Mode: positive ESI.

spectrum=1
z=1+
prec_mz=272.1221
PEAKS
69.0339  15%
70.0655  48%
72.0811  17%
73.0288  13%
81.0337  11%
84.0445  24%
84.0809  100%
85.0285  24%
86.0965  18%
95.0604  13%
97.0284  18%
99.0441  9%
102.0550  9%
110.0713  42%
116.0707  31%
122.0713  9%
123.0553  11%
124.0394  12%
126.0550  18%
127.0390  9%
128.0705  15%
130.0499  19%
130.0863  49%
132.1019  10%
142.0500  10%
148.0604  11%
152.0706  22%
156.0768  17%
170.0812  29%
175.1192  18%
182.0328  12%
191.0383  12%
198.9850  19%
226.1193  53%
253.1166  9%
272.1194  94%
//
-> The ion is C9H19N3NaO5+. This ion alone may not settle the call. Estimated probability 0.93. tR 0.3 min.
Fragment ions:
272.1194 precursor
170.0812 C8H12NO3+ loss of CH7N2NaO2
156.0768 C6H10N3O2+ loss of C3H9NaO3
152.0706 C8H10NO2+ loss of CH9N2NaO3
148.0604 C5H10NO4+ loss of C4H9N2NaO
142.0500 C6H8NO3+ loss of C3H11N2NaO2
132.1019 C6H14NO2+ loss of C3H5N2NaO3
130.0863 C6H12NO2+ loss of C3H7N2NaO3
130.0499 C5H8NO3+ loss of C4H11N2NaO2
128.0705 C6H10NO2+ loss of C3H9N2NaO3
127.0390 C6H7O3+ loss of C3H12N3NaO2
126.0550 C6H8NO2+ loss of C3H11N2NaO3
124.0394 C6H6NO2+ loss of C3H13N2NaO3
123.0553 C6H7N2O+ loss of C3H12NNaO4
122.0713 C6H8N3+ loss of C3H11NaO5
116.0707 C5H10NO2+ loss of C4H9N2NaO3
110.0713 C5H8N3+ loss of C4H11NaO5
102.0550 C4H8NO2+ loss of C5H11N2NaO3
99.0441 C5H7O2+ loss of C4H12N3NaO3
97.0284 C5H5O2+ loss of C4H14N3NaO3
95.0604 C5H7N2+ loss of C4H12NNaO5
86.0965 C5H12N+ loss of C4H7N2NaO5
85.0285 C4H5O2+ loss of C5H14N3NaO3
84.0809 C5H10N+ loss of C4H9N2NaO5
84.0445 C4H6NO+ loss of C5H13N2NaO4
81.0337 C5H5O+ loss of C4H14N3NaO4
73.0288 C3H5O2+ loss of C6H14N3NaO3
72.0811 C4H10N+
70.0655 C4H8N+
69.0339 C4H5O+

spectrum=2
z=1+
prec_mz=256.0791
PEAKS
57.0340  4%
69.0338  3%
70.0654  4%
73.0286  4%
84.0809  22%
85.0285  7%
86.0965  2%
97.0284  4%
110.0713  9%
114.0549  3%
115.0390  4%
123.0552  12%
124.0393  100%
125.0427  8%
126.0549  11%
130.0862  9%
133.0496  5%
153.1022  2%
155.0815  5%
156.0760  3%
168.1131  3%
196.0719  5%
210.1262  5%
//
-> The ion is C11H14NO6+. Estimated probability 0.99. tR 0.3 min.
Fragment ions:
133.0496 C5H9O4+ loss of C6H5NO2
126.0549 C6H8NO2+ loss of C5H6O4
124.0393 C6H6NO2+ loss of C5H8O4
97.0284 C5H5O2+ loss of C6H9NO4
85.0285 C4H5O2+ loss of C7H9NO4
84.0809 C5H10N+ loss of C6H4O6
70.0654 C4H8N+ loss of C7H6O6
57.0340 C3H5O+ loss of C8H9NO5
Ranked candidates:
0.30 ribosylnicotinic acid, O=C([O-])c1ccc[n+](C2OC(CO)C(O)C2O)c1 as [M]+
0.04 O=C([O-])c1ccc[n+](C2OCC(O)C(O)C2O)c1 as [M+H]+
0.66 none of these

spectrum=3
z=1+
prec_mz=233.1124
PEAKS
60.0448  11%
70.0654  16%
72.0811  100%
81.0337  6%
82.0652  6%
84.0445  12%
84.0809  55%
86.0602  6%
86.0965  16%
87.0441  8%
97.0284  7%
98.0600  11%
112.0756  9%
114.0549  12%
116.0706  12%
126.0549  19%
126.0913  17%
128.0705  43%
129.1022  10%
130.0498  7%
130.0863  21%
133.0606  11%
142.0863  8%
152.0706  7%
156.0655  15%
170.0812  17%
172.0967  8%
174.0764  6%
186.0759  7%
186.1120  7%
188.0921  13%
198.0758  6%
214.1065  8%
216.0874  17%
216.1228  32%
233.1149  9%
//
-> Ion C9H17N2O5+, likely [M+H]+ of C9H16N2O5; structure open. Estimated probability 0.93. tR 0.3 min.
Fragment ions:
233.1149 precursor
216.0874 C9H14NO5+ loss of NH3
198.0758 C9H12NO4+ loss of H2O + NH3
188.0921 C8H14NO4+ loss of CH3NO
186.0759 C8H12NO4+ loss of CH5NO
174.0764 C7H12NO4+ loss of C2H5NO
172.0967 C8H14NO3+ loss of CH3NO2
170.0812 C8H12NO3+ loss of CH5NO2
156.0655 C7H10NO3+ loss of C2H7NO2
152.0706 C8H10NO2+ loss of CH7NO3
142.0863 C7H12NO2+ loss of C2H5NO3
133.0606 C4H9N2O3+ loss of C5H8O2
130.0863 C6H12NO2+ loss of C3H5NO3
130.0498 C5H8NO3+ loss of C4H9NO2
129.1022 C6H13N2O+ loss of C3H4O4
128.0705 C6H10NO2+ loss of C3H7NO3
126.0913 C7H12NO+ loss of C2H5NO4
126.0549 C6H8NO2+ loss of C3H9NO3
116.0706 C5H10NO2+ loss of C4H7NO3
114.0549 C5H8NO2+ loss of C4H9NO3
112.0756 C6H10NO+ loss of C3H7NO4
98.0600 C5H8NO+ loss of C4H9NO4
97.0284 C5H5O2+ loss of C4H12N2O3
87.0441 C4H7O2+ loss of C5H10N2O3
86.0965 C5H12N+ loss of C4H5NO5
86.0602 C4H8NO+ loss of C5H9NO4
84.0809 C5H10N+ loss of C4H7NO5
84.0445 C4H6NO+ loss of C5H11NO4
82.0652 C5H8N+ loss of C4H9NO5
81.0337 C5H5O+ loss of C4H12N2O4
72.0811 C4H10N+ loss of C5H7NO5
70.0654 C4H8N+ loss of C5H9NO5
60.0448 C2H6NO+ loss of C7H11NO4

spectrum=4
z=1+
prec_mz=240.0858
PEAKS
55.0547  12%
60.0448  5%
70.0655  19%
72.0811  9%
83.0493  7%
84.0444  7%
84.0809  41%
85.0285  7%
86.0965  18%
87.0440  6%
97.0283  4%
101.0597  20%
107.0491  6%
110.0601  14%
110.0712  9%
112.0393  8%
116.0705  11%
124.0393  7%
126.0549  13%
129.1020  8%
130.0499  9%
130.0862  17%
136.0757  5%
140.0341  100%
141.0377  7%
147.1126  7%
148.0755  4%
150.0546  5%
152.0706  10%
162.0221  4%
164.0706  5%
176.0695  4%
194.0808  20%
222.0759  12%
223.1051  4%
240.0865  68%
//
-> Ion C11H14NO5+, likely [M+H]+ of C11H13NO5; structure open. Estimated probability 0.80. tR 0.4 min.
Fragment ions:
240.0865 precursor
222.0759 C11H12NO4+ loss of H2O
194.0808 C10H12NO3+ loss of CH2O2
176.0695 C10H10NO2+ loss of CH2O2 + H2O
164.0706 C9H10NO2+ loss of C2H4O3
152.0706 C8H10NO2+ loss of C3H4O3
150.0546 C8H8NO2+ loss of C3H6O3
148.0755 C9H10NO+ loss of C2H4O4
140.0341 C6H6NO3+ loss of C5H8O2
136.0757 C8H10NO+ loss of C3H4O4
130.0499 C5H8NO3+ loss of C6H6O2
126.0549 C6H8NO2+ loss of C5H6O3
124.0393 C6H6NO2+ loss of C5H8O3
116.0705 C5H10NO2+ loss of C6H4O3
112.0393 C5H6NO2+ loss of C6H8O3
110.0601 C6H8NO+ loss of C5H6O4
107.0491 C7H7O+ loss of C4H7NO4
101.0597 C5H9O2+ loss of C6H5NO3
97.0283 C5H5O2+ loss of C6H9NO3
87.0440 C4H7O2+ loss of C7H7NO3
85.0285 C4H5O2+ loss of C7H9NO3
84.0809 C5H10N+ loss of C6H4O5
84.0444 C4H6NO+ loss of C7H8O4
83.0493 C5H7O+ loss of C6H7NO4
72.0811 C4H10N+ loss of C7H4O5
70.0655 C4H8N+ loss of C7H6O5
60.0448 C2H6NO+ loss of C9H8O4
55.0547 C4H7+ loss of C7H7NO5

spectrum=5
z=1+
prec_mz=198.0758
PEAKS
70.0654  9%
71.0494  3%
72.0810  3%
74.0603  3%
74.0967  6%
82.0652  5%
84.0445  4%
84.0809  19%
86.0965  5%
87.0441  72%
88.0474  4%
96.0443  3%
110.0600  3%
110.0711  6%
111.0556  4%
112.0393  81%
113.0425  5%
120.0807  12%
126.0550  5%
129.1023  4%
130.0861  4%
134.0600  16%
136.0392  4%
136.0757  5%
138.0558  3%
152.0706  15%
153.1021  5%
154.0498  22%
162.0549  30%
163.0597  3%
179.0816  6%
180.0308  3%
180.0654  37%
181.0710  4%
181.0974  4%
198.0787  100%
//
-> No confident match or formula. tR 0.4 min.

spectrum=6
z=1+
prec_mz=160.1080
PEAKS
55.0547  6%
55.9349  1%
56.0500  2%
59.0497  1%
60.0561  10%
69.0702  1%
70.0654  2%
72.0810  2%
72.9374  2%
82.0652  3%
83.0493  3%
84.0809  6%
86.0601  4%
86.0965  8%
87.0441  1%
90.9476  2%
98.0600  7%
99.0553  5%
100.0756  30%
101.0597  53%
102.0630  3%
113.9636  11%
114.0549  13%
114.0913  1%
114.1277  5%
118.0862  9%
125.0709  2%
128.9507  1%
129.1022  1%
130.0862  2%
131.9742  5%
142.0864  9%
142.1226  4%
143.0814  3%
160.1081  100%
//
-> Ion C6H14N3O2+, likely [M+H]+ of C6H13N3O2; structure open. Estimated probability 0.99. tR 0.4 min.
Fragment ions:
160.1081 precursor
143.0814 C6H11N2O2+ loss of NH3
118.0862 C5H12NO2+ loss of CH2N2
114.0549 C5H8NO2+ loss of CH6N2
101.0597 C5H9O2+ loss of CH5N3
100.0756 C5H10NO+ loss of CH4N2O
99.0553 C4H7N2O+ loss of C2H7NO
98.0600 C5H8NO+ loss of CH6N2O
86.0965 C5H12N+ loss of CH2N2O2
86.0601 C4H8NO+ loss of C2H6N2O
84.0809 C5H10N+ loss of CH4N2O2
83.0493 C5H7O+ loss of CH7N3O
82.0652 C5H8N+ loss of CH6N2O2
55.0547 C4H7+ loss of C2H7N3O2
Ranked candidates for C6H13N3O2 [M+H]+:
0.34 delta-guanidinovaleric acid, N=C(N)NCCCCC(=O)O
0.66 none of these

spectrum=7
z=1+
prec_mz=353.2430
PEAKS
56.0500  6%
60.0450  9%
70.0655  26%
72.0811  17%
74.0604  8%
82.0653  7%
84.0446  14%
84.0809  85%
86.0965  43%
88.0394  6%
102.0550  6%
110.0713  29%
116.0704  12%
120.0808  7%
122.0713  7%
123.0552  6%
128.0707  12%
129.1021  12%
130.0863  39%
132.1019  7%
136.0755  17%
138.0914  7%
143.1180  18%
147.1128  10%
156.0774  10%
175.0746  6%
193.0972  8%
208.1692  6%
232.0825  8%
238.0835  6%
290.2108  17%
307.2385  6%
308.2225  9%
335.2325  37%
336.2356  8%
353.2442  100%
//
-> Ion C19H33N2O4+, likely [M+H]+ of C19H32N2O4; structure open. Estimated probability 0.79. tR 0.4 min.
Fragment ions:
353.2442 precursor
335.2325 C19H31N2O3+ loss of H2O
308.2225 C18H30NO3+ loss of CH3NO
307.2385 C18H31N2O2+ loss of CH2O2
290.2108 C18H28NO2+ loss of CH5NO2
208.1692 C13H22NO+ loss of C6H11NO3
193.0972 C10H13N2O2+ loss of C9H20O2
175.0746 C11H11O2+ loss of C8H22N2O2
147.1128 C6H15N2O2+
143.1180 C7H15N2O+
138.0914 C8H12NO+
136.0755 C8H10NO+
132.1019 C6H14NO2+
130.0863 C6H12NO2+
129.1021 C6H13N2O+
128.0707 C6H10NO2+
123.0552 C6H7N2O+
120.0808 C8H10N+
116.0704 C5H10NO2+
102.0550 C4H8NO2+
88.0394 C3H6NO2+
86.0965 C5H12N+
84.0809 C5H10N+
84.0446 C4H6NO+
82.0653 C5H8N+
74.0604 C3H8NO+
72.0811 C4H10N+
70.0655 C4H8N+
60.0450 C2H6NO+
56.0500 C3H6N+

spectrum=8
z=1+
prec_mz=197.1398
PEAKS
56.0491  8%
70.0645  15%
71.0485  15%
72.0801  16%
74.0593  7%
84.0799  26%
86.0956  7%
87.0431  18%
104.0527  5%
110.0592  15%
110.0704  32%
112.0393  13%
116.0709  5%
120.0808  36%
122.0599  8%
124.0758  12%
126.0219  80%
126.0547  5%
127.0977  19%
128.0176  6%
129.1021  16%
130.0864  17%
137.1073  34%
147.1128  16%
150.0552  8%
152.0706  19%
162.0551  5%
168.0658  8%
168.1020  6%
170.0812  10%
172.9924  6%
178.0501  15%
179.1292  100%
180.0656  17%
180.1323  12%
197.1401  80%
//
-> The ion is C9H17N4O+. Estimated probability 0.93. tR 0.4 min.
Fragment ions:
197.1401 precursor
179.1292 C9H15N4+ loss of H2O
137.1073 C8H13N2+ loss of CH4N2O
129.1021 C6H13N2O+ loss of C3H4N2
127.0977 C5H11N4+ loss of C4H6O
124.0758 C7H10NO+ loss of C2H7N3
122.0599 C7H8NO+ loss of C2H9N3
120.0808 C8H10N+ loss of CH7N3O
110.0704 C5H8N3+ loss of C4H9NO
110.0592 C6H8NO+ loss of C3H9N3
86.0956 C5H12N+ loss of C4H5N3O
84.0799 C5H10N+ loss of C4H7N3O
74.0593 C3H8NO+ loss of C6H9N3
72.0801 C4H10N+ loss of C5H7N3O
71.0485 C4H7O+ loss of C5H10N4
70.0645 C4H8N+ loss of C5H9N3O
56.0491 C3H6N+ loss of C6H11N3O

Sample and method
Organism: Mus musculus
Acquired on: Q Exactive
Preparation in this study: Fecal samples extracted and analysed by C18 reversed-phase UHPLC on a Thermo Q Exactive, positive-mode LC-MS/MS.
Strain: C57BL/6N
Medium: regular chow diet
Treatment: control (no sleep disruption)
Latitude and longitude as deposited: 42.06 N, 87.67 W
Material: feces
Time: before sleep disruption
Method: C18 RP UHPLC, Q Exactive, positive mode
Dataset: ONR MouseStudy
